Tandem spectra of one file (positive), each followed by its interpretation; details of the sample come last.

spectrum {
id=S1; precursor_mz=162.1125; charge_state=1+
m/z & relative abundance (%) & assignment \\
57.034 & 1 & C3H5O+ \\
60.045 & 1 & C2H6NO+ \\
60.082 & 22 & C3H10N+ \\
69.034 & 3 & C4H5O+ \\
70.066 & 3 & C4H8N+ \\
84.081 & 1 & C5H10N+ \\
85.029 & 11 & C4H5O2+ \\
97.029 & 2 &  \\
98.061 & 2 & C5H8NO+ \\
102.092 & 8 & C5H12NO+ \\
103.039 & 28 & C4H7O3+ \\
104.043 & 1 &  \\
120.003 & 1 &  \\
120.966 & 3 &  \\
127.039 & 1 &  \\
162.112 & 100 & C7H16NO3+ precursor \\
}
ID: Ion formula C7H16NO3+; adduct and structure open. Retention time: 0.2 min.

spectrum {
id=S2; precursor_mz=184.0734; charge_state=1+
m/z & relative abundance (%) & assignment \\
60.082 & 12 & C3H10N+ protonated trimethylamine \\
86.097 & 55 & C5H12N+ \\
87.100 & 3 &  \\
125.000 & 35 & C2H6O4P+ \\
184.073 & 100 & C5H15NO4P+ precursor \\
}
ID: [M]+ of Phosphocholine (C5H15NO4P); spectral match. C[N+](C)(C)CCOP(=O)(O)O. Class: Organonitrogen compounds. Retention time: 0.3 min.

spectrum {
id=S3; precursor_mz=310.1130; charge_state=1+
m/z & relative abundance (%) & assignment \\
60.045 & 27 & C2H6NO+ \\
84.045 & 16 & C4H6NO+ \\
97.029 & 15 &  \\
103.039 & 13 & C4H7O3+ \\
112.040 & 19 & C5H6NO2+ \\
121.029 & 100 & C7H5O2+ \\
126.055 & 14 & C6H8NO2+ \\
130.050 & 28 & C5H8NO3+ \\
150.055 & 15 & C8H8NO2+ \\
151.039 & 24 & C8H7O3+ \\
154.050 & 18 & C7H8NO3+ \\
167.034 & 62 & C8H7O4+ \\
172.061 & 18 & C7H10NO4+ \\
179.034 & 27 & C9H7O4+ \\
196.060 & 20 & C9H10NO4+ \\
197.044 & 43 & C9H9O5+ \\
214.071 & 15 & C9H12NO5+ \\
226.071 & 22 &  \\
232.082 & 17 & C9H14NO6+ \\
274.092 & 99 & C11H16NO7+ \\
275.095 & 14 &  \\
292.103 & 45 & C11H18NO8+ \\
}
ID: Level 2: N-acetylneuraminate | C11H19NO9 | [M+H]+ | CC(=O)NC1C(O)CC(O)(C(=O)O)OC1C(O)C(O)CO The isomer Aceneuramic acid (CC(=O)NC(C(O)CC(=O)C(=O)O)C(O)C(O)C(O)CO) fits about as well. (Organooxygen compounds). Retention time: 0.3 min.

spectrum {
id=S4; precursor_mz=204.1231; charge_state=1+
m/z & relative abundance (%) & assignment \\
60.045 & 6 & C2H6NO+ \\
60.082 & 17 & C3H10N+ \\
84.045 & 8 & C4H6NO+ \\
85.029 & 100 & C4H5O2+ \\
86.032 & 5 &  \\
102.038 & 9 &  \\
102.055 & 9 & C4H8NO2+ \\
109.029 & 5 & C6H5O2+ \\
133.008 & 5 &  \\
142.032 & 27 &  \\
145.050 & 15 & C6H9O4+ \\
146.027 & 9 &  \\
146.982 & 6 &  \\
151.018 & 6 &  \\
160.043 & 4 &  \\
188.038 & 4 &  \\
189.022 & 5 &  \\
204.123 & 41 & C9H18NO4+ precursor \\
}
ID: Ion formula C9H18NO4+; adduct and structure open. Retention time: 0.3 min.

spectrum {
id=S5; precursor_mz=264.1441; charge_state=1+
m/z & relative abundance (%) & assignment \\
86.097 & 27 & C5H12N+ \\
87.032 & 5 &  \\
88.040 & 7 & C3H6NO2+ \\
131.058 & 18 &  \\
132.102 & 9 & C6H14NO2+ \\
182.118 & 13 & C10H16NO2+ \\
200.128 & 100 & C10H18NO3+ \\
201.131 & 14 &  \\
218.139 & 23 & C10H20NO4+ \\
228.123 & 43 & C11H18NO4+ \\
229.127 & 6 &  \\
246.134 & 96 & C11H20NO5+ \\
247.137 & 14 &  \\
}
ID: Level 3: related to the [M+H]+ ion of a known compound, CC(C)CC(NC(C=O)C(O)C(O)C(O)CO)C(=O)O, with -CH2O (-30.0106 Da). (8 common, 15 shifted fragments) Likely C11H21NO6, observed as [M+H]+. Treat the relationship as a lead only. Retention time: 0.4 min.

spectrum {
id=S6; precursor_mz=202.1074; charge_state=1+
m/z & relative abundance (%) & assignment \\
57.034 & 4 & C3H5O+ \\
72.045 & 3 & C3H6NO+ \\
83.050 & 3 & C5H7O+ \\
85.065 & 2 & C5H9O+ \\
86.097 & 7 & C5H12N+ \\
90.055 & 2 & C3H8NO2+ \\
98.061 & 7 & C5H8NO+ \\
109.065 & 4 & C7H9O+ \\
116.071 & 2 & C5H10NO2+ \\
116.975 & 3 &  \\
124.076 & 2 & C7H10NO+ \\
128.951 & 5 &  \\
130.967 & 2 &  \\
131.974 & 2 &  \\
132.970 & 8 &  \\
144.066 & 13 & C6H10NO3+ \\
148.977 & 3 &  \\
154.086 & 3 & C8H12NO2+ \\
157.990 & 4 &  \\
160.964 & 3 &  \\
169.086 & 2 &  \\
202.107 & 100 & C9H16NO4+ precursor \\
}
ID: Ion formula C9H16NO4+; adduct and structure open. Retention time: 0.4 min.

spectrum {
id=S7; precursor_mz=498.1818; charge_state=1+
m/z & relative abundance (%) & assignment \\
85.029 & 18 & C4H5O2+ \\
97.029 & 4 & C5H5O2+ \\
125.024 & 20 & C6H5O3+ \\
127.039 & 8 & C6H7O3+ \\
145.050 & 5 & C6H9O4+ \\
157.050 & 100 & C7H9O4+ \\
158.053 & 7 &  \\
193.050 & 4 & C10H9O4+ \\
}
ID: Likely formula C19H28O14 ([M+NH4]+, ion C19H32NO14+). Retention time: 0.4 min.
Possible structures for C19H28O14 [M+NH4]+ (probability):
- 0.09 COc1cc(OC2OC(COC3OC(CO)C(O)C(O)C3O)C(O)C(O)C2O)cc(O)c1O (in silico)
- 0.04 COc1c(O)cc(OC2OC(COC3OC(CO)C(O)C(O)C3O)C(O)C(O)C2O)cc1O (in silico)
- 0.87 none of these

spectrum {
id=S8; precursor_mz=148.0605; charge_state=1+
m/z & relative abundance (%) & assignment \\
84.045 & 100 & C4H6NO+ \\
85.048 & 5 &  \\
102.055 & 31 & C4H8NO2+ \\
130.050 & 30 & C5H8NO3+ \\
148.060 & 7 & C5H10NO4+ precursor \\
}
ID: [M+H]+, C5H9NO4, NC(CCC(=O)O)C(=O)O, glutamic acid [level 2]. (Organic acids and derivatives / Carboxylic acids and derivatives). Retention time: 0.5 min.

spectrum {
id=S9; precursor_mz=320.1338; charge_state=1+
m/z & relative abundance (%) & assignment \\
70.066 & 6 &  \\
84.045 & 5 &  \\
85.029 & 23 & C4H5O2+ \\
86.097 & 9 &  \\
97.029 & 5 & C5H5O2+ \\
99.045 & 5 & C5H7O2+ \\
109.029 & 43 & C6H5O2+ \\
127.039 & 6 & C6H7O3+ \\
141.055 & 100 & C7H9O3+ \\
142.058 & 11 &  \\
145.050 & 7 & C6H9O4+ \\
173.129 & 4 &  \\
}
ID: Likely formula C13H18O8 ([M+NH4]+, ion C13H22NO8+). Class: Organooxygen compounds. Retention time: 0.5 min.
Possible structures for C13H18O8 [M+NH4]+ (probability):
- 0.26 Methoxybenzenediol + O-Hex, COc1cc(O)ccc1OC1OC(CO)C(O)C(O)C1O
- 0.13 COc1cc(O)cc(OC2OC(CO)C(O)C(O)C2O)c1
- 0.12 Tachioside, COc1cc(OC2OC(CO)C(O)C(O)C2O)ccc1O
- 0.07 COc1ccc(O)c(OC2OC(CO)C(O)C(O)C2O)c1
- 0.06 COc1c(O)cccc1OC1OC(CO)C(O)C(O)C1O
- 0.36 none of these

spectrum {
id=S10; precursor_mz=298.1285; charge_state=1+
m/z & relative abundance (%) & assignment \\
91.055 & 7 & C7H7+ \\
120.081 & 43 & C8H10N+ \\
130.065 & 10 & C9H8N+ \\
131.058 & 19 &  \\
132.081 & 22 & C9H10N+ \\
137.046 & 17 & C4H9O5+ \\
138.049 & 13 &  \\
144.081 & 17 & C10H10N+ \\
146.027 & 6 &  \\
156.081 & 10 & C11H10N+ \\
166.086 & 9 & C9H12NO2+ \\
198.091 & 10 & C13H12NO+ \\
216.102 & 9 & C13H14NO2+ \\
234.112 & 99 & C13H16NO3+ \\
235.116 & 8 &  \\
244.097 & 6 & C14H14NO3+ \\
252.123 & 8 & C13H18NO4+ \\
253.881 & 10 &  \\
262.108 & 41 & C14H16NO4+ \\
263.111 & 7 &  \\
280.118 & 100 & C14H18NO5+ \\
281.121 & 17 &  \\
}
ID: Likely formula C14H19NO6 ([M+H]+, ion C14H20NO6+). Class: Carboxylic acids and derivatives. Retention time: 0.6 min.
Possible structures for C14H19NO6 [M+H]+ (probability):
- 0.24 O=C(O)C(Cc1ccccc1)NCC1(O)OCC(O)C1O
- 0.19 O=C(O)C(Cc1ccccc1)NCC(=O)C(O)C(O)CO
- 0.57 none of these

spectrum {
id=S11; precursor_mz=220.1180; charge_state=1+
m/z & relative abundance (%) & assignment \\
72.045 & 9 & C3H6NO+ \\
85.065 & 7 & C5H9O+ \\
90.055 & 100 & C3H8NO2+ \\
98.024 & 5 & C4H4NO2+ \\
103.076 & 7 & C5H11O2+ \\
116.034 & 16 & C4H6NO3+ \\
124.076 & 11 & C7H10NO+ \\
142.086 & 5 & C7H12NO2+ \\
184.097 & 23 & C9H14NO3+ \\
202.107 & 31 & C9H16NO4+ \\
220.118 & 35 & C9H18NO5+ precursor \\
}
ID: Putatively pantothenic acid (C9H17NO5, [M+H]+): C(CC(=O)O)NC(=O)C(O)C(C)(C)CO Isomers are not excluded. Class: Organic oxygen compounds > Organooxygen compounds. Retention time: 0.6 min.

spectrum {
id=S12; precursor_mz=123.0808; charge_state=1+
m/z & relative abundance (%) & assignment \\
55.935 & 23 &  \\
56.966 & 18 &  \\
67.055 & 21 & C5H7+ \\
70.013 & 19 &  \\
79.018 & 87 & C5H3O+ \\
79.055 & 26 & C6H7+ \\
80.050 & 12 &  \\
81.071 & 16 & C6H9+ \\
82.014 & 11 &  \\
88.024 & 35 &  \\
91.978 & 6 &  \\
95.050 & 29 & C6H7O+ \\
95.086 & 38 & C7H11+ \\
96.045 & 33 &  \\
97.008 & 10 &  \\
97.029 & 8 &  \\
100.025 & 31 &  \\
105.070 & 28 & C8H9+ \\
106.008 & 7 &  \\
107.061 & 8 &  \\
112.040 & 8 &  \\
123.081 & 100 & C8H11O+ precursor \\
}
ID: Likely formula C8H10O ([M+H]+, ion C8H11O+). Retention time: 0.7 min.

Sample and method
Sample origin: Homo sapiens
Instrument: Q Exactive
Study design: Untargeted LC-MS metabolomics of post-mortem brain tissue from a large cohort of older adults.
Material: brain tissue
Dataset: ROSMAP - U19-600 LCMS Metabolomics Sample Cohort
Tags: brain
Accession: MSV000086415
